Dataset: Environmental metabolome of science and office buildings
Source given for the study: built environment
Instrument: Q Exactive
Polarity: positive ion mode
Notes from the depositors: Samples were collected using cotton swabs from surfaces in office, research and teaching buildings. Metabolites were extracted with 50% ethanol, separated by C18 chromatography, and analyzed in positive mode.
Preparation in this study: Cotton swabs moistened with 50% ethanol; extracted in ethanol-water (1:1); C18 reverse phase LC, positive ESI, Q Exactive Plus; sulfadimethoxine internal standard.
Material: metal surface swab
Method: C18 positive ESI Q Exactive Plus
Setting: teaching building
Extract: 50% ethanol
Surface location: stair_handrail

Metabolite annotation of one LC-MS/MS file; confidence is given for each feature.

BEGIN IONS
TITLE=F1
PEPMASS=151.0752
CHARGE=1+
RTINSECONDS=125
123.080 999 C8H11O+ loss of CO
151.075 207 C9H11O2+ (precursor)
105.070 191 C8H9+ loss of CH2O2
95.085 128 C7H11+ loss of C2O2
89.060 62
133.065 61 C9H9O+ loss of H2O
124.084 55
79.054 52 C6H7+ loss of C3H4O2
109.065 49 C7H9O+ loss of C2H2O
81.070 44 C6H9+ loss of C3H2O2
67.054 36
93.070 30
95.049 28
135.044 27
107.049 24
107.085 21
91.054 20
END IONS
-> The ion is C9H11O2+. (p = 1.00)

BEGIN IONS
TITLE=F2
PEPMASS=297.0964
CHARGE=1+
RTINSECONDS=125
149.023 999 C8H5O3+
297.097 277 C14H17O7+ (precursor)
57.034 218 C3H5O+
223.060 116 C11H11O5+ loss of C3H6O2
205.049 101 C11H9O4+ loss of C3H8O3
75.044 68 C3H7O2+
150.026 54
87.044 42 C4H7O2+
233.010 32
103.039 26
89.060 21
END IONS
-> The ion is C14H17O7+. (p = 0.99)

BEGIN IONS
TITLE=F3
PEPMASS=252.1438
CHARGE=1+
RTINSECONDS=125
217.107 999 C10H17O5+ loss of H2O + NH3
143.070 611 C7H11O3+
161.081 312 C7H13O4+ loss of C3H9NO2
69.070 117 C5H9+
125.059 103 C7H9O2+
199.096 83 C10H15O4+ loss of 2 H2O + NH3
97.065 80 C6H9O+
115.075 55 C6H11O2+
218.110 54
191.069 33
123.080 32
235.093 31
109.065 30
99.044 28
223.096 26
95.049 25
193.084 24
89.060 21
147.080 20
208.094 20
END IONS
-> C10H22NO6+; most likely C10H18O6 as [M+NH4]+. No structure assigned. Likely class: Hydroxy acids and derivatives. (p = 0.99).
Chance of each structure for C10H18O6 [M+NH4]+: 7-(2,3-dihydroxypropoxy)-7-oxoheptanoic acid, O=C(O)CCCCCC(=O)OCC(O)CO (in silico) 0.13; O=C(O)CCCCCC(=O)OC(CO)CO (in silico) 0.05; none of these 0.82

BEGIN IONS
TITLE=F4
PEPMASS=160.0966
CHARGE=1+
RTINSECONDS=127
69.070 999 C5H9+ loss of C2H5NO3
114.091 908 C6H12NO+ loss of CH2O2
86.096 814 C5H12N+ loss of C2H2O3
138.034 350
95.085 329
97.065 286 C6H9O+ loss of CH5NO2
141.091 182
113.964 148
143.070 138 C7H11O3+ loss of NH3
131.974 105
114.127 96
132.102 94 C6H14NO2+ loss of CO
105.070 89
72.044 89 C3H6NO+ loss of C4H8O2
81.070 86 C6H9+ loss of CH5NO3
137.987 85
71.049 79 C4H7O+ loss of C3H7NO2
113.060 78 C6H9O2+ loss of CH5NO
133.065 74
56.965 63
123.080 63
99.044 56 C5H7O2+ loss of C2H7NO
END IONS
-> C7H14NO3+; most likely C7H13NO3 as [M+H]+. No structure assigned. (p = 0.85)

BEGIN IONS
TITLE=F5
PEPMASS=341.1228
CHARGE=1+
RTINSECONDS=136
149.023 999 C8H5O3+
223.060 440 C11H11O5+
341.123 251 C16H21O8+ (precursor)
71.049 121 C4H7O+
57.034 111 C3H5O+
205.049 87 C11H9O4+
101.060 64 C5H9O2+
249.075 63 C13H13O5+ loss of C3H8O3
83.049 59 C5H7O+
75.044 49 C3H7O2+
150.027 48
102.055 42
323.113 30
224.063 29
119.070 25
89.060 24
END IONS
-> Ion formula probably C16H21O8+. (p = 0.51)
